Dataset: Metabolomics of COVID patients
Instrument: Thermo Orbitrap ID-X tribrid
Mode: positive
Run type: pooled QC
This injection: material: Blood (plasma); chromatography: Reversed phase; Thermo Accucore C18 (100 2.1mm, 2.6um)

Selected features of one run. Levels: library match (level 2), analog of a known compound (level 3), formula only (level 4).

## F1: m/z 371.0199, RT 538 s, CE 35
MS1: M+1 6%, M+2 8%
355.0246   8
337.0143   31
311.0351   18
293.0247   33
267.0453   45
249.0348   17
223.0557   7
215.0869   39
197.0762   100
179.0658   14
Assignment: Unassigned.

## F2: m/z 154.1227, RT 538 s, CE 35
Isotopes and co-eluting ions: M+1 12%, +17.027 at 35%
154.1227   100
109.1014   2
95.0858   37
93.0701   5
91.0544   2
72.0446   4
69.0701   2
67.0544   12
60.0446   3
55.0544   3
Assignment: Assigned ions: 95.0858 C7H11+, 93.0701 C7H9+, 72.0446 C3H6NO+, 67.0544 C5H7+. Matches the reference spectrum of Gabapentin-lactam. Formula C9H15NO, ion [M+H]+, structure C1CCCC2(C1)CNC(=O)C2.

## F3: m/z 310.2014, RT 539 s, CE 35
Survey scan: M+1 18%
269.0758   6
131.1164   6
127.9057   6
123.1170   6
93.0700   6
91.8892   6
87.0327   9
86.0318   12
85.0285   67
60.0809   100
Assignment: Peaks explained: 93.0700 C7H9+, 85.0285 C4H5O2+, 60.0809 C3H10N+. Ion formula C17H28NO4+; adduct and structure open.

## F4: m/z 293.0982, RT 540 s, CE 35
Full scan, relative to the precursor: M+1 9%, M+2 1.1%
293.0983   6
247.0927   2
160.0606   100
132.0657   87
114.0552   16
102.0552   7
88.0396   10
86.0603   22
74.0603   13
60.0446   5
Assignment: Peaks explained: 160.0606 C6H10NO4+, 132.0657 C5H10NO3+. Level 2: EDTA | C10H16N2O8 | [M+H]+ | O=C(O)CN(CCN(CC(=O)O)CC(=O)O)CC(=O)O. Compound class: Organic acids and derivatives > Carboxylic acids and derivatives.

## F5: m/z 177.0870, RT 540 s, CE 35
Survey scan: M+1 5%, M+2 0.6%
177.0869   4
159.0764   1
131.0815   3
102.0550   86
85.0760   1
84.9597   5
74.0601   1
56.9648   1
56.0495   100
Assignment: Main product ions: 102.0550 C4H8NO2+, 56.0495 C3H6N+. C6H13N2O4+; most likely C6H12N2O4 as [M+H]+. No structure assigned. Likely class: Carboxylic acids and derivatives.
Candidates for C6H12N2O4 [M+H]+, with the chance of each: Ethylenediaminediacetic acid, O=C(O)CNCCNCC(=O)O 0.41; 2-[2-aminoethyl(carboxymethyl)amino]acetic acid, NCCN(CC(=O)O)CC(=O)O 0.11; something else 0.48

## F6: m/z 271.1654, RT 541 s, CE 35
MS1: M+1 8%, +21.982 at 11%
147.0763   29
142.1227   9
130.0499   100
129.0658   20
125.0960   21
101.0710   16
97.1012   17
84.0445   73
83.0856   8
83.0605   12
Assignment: C13H23N2O4+; most likely C13H22N2O4 as [M+H]+. No structure assigned.

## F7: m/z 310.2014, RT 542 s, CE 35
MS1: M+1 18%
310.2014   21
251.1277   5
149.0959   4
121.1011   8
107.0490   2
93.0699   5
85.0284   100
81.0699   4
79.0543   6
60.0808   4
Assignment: Main product ions: 121.1011 C9H13+, 85.0284 C4H5O2+, 79.0543 C6H7+. [M+H]+ of CAR 10:3, C17H27NO4 (rule-based lipid annotation).

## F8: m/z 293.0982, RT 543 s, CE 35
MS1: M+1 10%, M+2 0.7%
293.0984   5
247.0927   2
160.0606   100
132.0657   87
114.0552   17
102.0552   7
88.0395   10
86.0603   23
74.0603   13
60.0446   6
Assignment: Main product ions: 160.0606 C6H10NO4+, 132.0657 C5H10NO3+, 114.0552 C5H8NO2+, 86.0603 C4H8NO+. [M+H]+ of EDTA (C10H16N2O8); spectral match. O=C(O)CN(CCN(CC(=O)O)CC(=O)O)CC(=O)O. Compound class: Carboxylic acids and derivatives.

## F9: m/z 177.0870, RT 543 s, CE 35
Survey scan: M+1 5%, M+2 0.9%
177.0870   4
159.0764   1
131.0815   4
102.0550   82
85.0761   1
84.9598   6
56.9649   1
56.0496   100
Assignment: Assigned ions: 102.0550 C4H8NO2+, 56.0496 C3H6N+. C6H13N2O4+; most likely C6H12N2O4 as [M+H]+. No structure assigned. Likely class: Carboxylic acids and derivatives.
Candidates for C6H12N2O4 [M+H]+, with the chance of each: Ethylenediaminediacetic acid, O=C(O)CNCCNCC(=O)O 0.41; 2-amino-3-(carboxymethylamino)butanoic acid, CC(NCC(=O)O)C(N)C(=O)O 0.05; 2-amino-4-(carboxymethylamino)butanoic acid, NC(CCNCC(=O)O)C(=O)O (in silico) 0.03; something else 0.51

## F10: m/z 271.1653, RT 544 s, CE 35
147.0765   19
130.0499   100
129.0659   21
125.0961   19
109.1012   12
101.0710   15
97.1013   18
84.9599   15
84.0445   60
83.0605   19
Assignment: Main product ions: 147.0765 C5H11N2O3+, 130.0499 C5H8NO3+, 129.0659 C5H9N2O2+, 125.0961 C8H13O+, 84.0445 C4H6NO+, 83.0605 C4H7N2+. C13H23N2O4+; most likely C13H22N2O4 as [M+H]+. No structure assigned.

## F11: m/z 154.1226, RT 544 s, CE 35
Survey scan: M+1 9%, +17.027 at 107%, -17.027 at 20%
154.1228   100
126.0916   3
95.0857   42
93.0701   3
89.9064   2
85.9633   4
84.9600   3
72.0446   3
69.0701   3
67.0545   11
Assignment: Formula C9H15NO, ion [M+H]+. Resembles Gabapentin-lactam (O=C1CC2(CCCCC2)CN1) but not peak for peak; possibly an isomer.

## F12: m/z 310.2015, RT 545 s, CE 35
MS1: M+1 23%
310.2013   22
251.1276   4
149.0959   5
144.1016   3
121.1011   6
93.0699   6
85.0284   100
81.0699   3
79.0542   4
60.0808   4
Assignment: Fragments: 121.1011 C9H13+, 85.0284 C4H5O2+. [M+H]+ of CAR 10:3, C17H27NO4 (rule-based lipid annotation). Double-bond position and branching are not determined.

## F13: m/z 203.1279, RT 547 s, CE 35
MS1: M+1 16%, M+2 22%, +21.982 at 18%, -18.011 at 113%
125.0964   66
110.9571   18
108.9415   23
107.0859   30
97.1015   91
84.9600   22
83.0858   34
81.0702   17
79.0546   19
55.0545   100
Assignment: Peaks explained: 97.1015 C7H13+, 55.0545 C4H7+. C10H19O4+; most likely C10H18O4 as [M+H]+. No structure assigned.
Candidates for C10H18O4 [M+H]+, with the chance of each: COC(=O)CCCCCCCC(=O)O 0.49; something else 0.51

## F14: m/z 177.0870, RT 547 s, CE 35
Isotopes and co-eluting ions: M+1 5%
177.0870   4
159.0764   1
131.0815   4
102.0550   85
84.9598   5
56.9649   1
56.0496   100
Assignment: Fragment formulas: 102.0550 C4H8NO2+, 56.0496 C3H6N+. C6H13N2O4+; most likely C6H12N2O4 as [M+H]+. No structure assigned. Likely class: Carboxylic acids and derivatives.
Candidates for C6H12N2O4 [M+H]+, with the chance of each: Ethylenediaminediacetic acid, O=C(O)CNCCNCC(=O)O 0.41; 2-amino-3-(carboxymethylamino)butanoic acid, CC(NCC(=O)O)C(N)C(=O)O 0.05; 2-amino-4-(carboxymethylamino)butanoic acid, NC(CCNCC(=O)O)C(=O)O (in silico) 0.03; something else 0.51

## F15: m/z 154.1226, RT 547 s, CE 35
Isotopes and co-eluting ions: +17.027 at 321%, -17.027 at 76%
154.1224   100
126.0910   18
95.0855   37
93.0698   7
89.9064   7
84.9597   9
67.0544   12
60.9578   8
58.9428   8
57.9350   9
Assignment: Main product ions: 126.0910 C7H12NO+, 95.0855 C7H11+, 67.0544 C5H7+. Ion formula C9H16NO+; adduct and structure open.
Candidates, with the chance of each: Gabapentin-lactam, O=C1CC2(CCCCC2)CN1 as [M+H]+ 0.22; gabapentin, NCC1(CC(=O)O)CCCCC1 as [M+H-H2O]+ 0.10; something else 0.68

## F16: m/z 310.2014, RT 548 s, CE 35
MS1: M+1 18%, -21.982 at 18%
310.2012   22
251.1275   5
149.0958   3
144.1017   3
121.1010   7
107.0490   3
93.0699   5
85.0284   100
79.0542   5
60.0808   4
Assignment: Peaks explained: 121.1010 C9H13+, 85.0284 C4H5O2+. Lipid: CAR 10:3 (C17H27NO4, [M+H]+).

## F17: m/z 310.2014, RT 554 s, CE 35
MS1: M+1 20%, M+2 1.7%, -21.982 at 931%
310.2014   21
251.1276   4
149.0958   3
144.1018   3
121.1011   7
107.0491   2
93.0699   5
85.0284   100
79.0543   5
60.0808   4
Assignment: Main product ions: 121.1011 C9H13+, 93.0699 C7H9+, 85.0284 C4H5O2+, 79.0543 C6H7+. Ion formula C17H28NO4+; adduct and structure open.

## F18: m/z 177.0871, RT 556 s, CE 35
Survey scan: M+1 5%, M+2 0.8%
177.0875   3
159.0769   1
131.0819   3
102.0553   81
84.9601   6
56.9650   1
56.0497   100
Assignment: Assigned ions: 102.0553 C4H8NO2+, 56.0497 C3H6N+. C6H13N2O4+; most likely C6H12N2O4 as [M+H]+. No structure assigned. Likely class: Carboxylic acids and derivatives.
Candidates for C6H12N2O4 [M+H]+, with the chance of each: Ethylenediaminediacetic acid, O=C(O)CNCCNCC(=O)O 0.41; 2-amino-3-(carboxymethylamino)butanoic acid, CC(NCC(=O)O)C(N)C(=O)O 0.05; 2-amino-4-(carboxymethylamino)butanoic acid, NC(CCNCC(=O)O)C(=O)O (in silico) 0.03; something else 0.51

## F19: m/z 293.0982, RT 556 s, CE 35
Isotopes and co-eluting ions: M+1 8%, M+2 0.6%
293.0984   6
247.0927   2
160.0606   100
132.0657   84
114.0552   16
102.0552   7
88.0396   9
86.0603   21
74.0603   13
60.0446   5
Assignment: Fragments: 160.0606 C6H10NO4+, 132.0657 C5H10NO3+, 114.0552 C5H8NO2+, 88.0396 C3H6NO2+, 86.0603 C4H8NO+, 74.0603 C3H8NO+. C10H16N2O8, seen as [M+H]+. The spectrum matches EDTA, OC(=O)CN(CCN(CC(=O)O)CC(=O)O)CC(=O)O (MSI level 2). Class: Carboxylic acids and derivatives.

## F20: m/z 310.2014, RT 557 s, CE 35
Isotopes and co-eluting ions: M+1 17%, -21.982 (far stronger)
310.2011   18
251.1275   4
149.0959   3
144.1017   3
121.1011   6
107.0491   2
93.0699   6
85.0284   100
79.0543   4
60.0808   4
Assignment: Fragments: 121.1011 C9H13+, 93.0699 C7H9+, 85.0284 C4H5O2+, 79.0543 C6H7+. Ion formula C17H28NO4+; adduct and structure open. Likely class: Fatty Acyls.

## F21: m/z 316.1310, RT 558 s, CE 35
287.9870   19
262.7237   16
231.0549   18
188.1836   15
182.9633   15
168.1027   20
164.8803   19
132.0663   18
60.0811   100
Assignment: No confident match or formula.

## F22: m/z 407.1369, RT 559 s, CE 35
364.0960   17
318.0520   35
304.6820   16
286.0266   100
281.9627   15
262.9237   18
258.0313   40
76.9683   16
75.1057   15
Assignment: Not annotated.

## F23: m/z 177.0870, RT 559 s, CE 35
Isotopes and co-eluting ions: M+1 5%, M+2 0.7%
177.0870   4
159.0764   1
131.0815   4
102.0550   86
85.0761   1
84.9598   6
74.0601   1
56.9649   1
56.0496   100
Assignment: C6H13N2O4+; most likely C6H12N2O4 as [M+H]+. No structure assigned. Likely class: Carboxylic acids and derivatives.
Candidates for C6H12N2O4 [M+H]+, with the chance of each: Ethylenediaminediacetic acid, O=C(O)CNCCNCC(=O)O 0.41; 2-[2-aminoethyl(carboxymethyl)amino]acetic acid, NCCN(CC(=O)O)CC(=O)O 0.11; something else 0.48

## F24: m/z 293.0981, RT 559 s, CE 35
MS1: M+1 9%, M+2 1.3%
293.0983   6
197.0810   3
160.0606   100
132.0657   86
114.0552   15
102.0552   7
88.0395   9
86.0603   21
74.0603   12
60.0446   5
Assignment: Fragments: 160.0606 C6H10NO4+, 132.0657 C5H10NO3+, 114.0552 C5H8NO2+, 86.0603 C4H8NO+. [M+H]+ of EDTA (C10H16N2O8); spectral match. O=C(O)CN(CCN(CC(=O)O)CC(=O)O)CC(=O)O. (Carboxylic acids and derivatives)

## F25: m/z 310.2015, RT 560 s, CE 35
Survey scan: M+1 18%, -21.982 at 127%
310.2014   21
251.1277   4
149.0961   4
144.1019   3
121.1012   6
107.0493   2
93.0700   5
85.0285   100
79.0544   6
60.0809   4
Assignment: Peaks explained: 121.1012 C9H13+, 93.0700 C7H9+, 85.0285 C4H5O2+, 79.0544 C6H7+. Ion formula C17H28NO4+; adduct and structure open.

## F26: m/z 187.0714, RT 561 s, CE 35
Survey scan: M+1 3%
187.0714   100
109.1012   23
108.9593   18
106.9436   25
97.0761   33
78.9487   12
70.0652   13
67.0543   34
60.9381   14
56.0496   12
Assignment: Ion formula C7H11N2O4+; adduct and structure open. This ion alone may not settle the call.

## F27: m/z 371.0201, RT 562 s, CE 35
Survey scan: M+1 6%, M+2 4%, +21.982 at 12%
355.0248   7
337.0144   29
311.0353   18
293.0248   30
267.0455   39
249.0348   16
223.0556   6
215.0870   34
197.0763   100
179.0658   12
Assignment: Unknown.

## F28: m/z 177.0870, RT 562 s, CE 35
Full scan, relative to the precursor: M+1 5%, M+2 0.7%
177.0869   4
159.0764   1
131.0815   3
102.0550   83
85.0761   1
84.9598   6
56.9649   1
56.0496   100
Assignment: Fragment formulas: 102.0550 C4H8NO2+, 56.0496 C3H6N+. C6H13N2O4+; most likely C6H12N2O4 as [M+H]+. No structure assigned.
Candidates for C6H12N2O4 [M+H]+, with the chance of each: Ethylenediaminediacetic acid, O=C(O)CNCCNCC(=O)O 0.41; 2-amino-3-(carboxymethylamino)butanoic acid, CC(NCC(=O)O)C(N)C(=O)O 0.05; 2-amino-4-(carboxymethylamino)butanoic acid, NC(CCNCC(=O)O)C(=O)O (in silico) 0.03; something else 0.51

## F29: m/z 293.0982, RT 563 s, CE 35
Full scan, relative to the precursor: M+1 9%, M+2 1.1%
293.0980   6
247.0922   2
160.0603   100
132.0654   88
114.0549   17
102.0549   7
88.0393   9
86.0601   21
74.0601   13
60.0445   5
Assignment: Peaks explained: 160.0603 C6H10NO4+, 132.0654 C5H10NO3+, 114.0549 C5H8NO2+, 88.0393 C3H6NO2+, 86.0601 C4H8NO+, 74.0601 C3H8NO+. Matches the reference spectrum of EDTA. Formula C10H16N2O8, ion [M+H]+, structure O=C(O)CN(CCN(CC(=O)O)CC(=O)O)CC(=O)O.

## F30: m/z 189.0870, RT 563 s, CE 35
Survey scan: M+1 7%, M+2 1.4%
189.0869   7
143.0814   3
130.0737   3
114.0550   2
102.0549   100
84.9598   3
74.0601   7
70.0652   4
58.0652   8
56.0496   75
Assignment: Fragment formulas: 102.0549 C4H8NO2+, 74.0601 C3H8NO+, 58.0652 C3H8N+, 56.0496 C3H6N+. Ion formula C7H13N2O4+; adduct and structure open. Likely class: Carboxylic acids and derivatives.
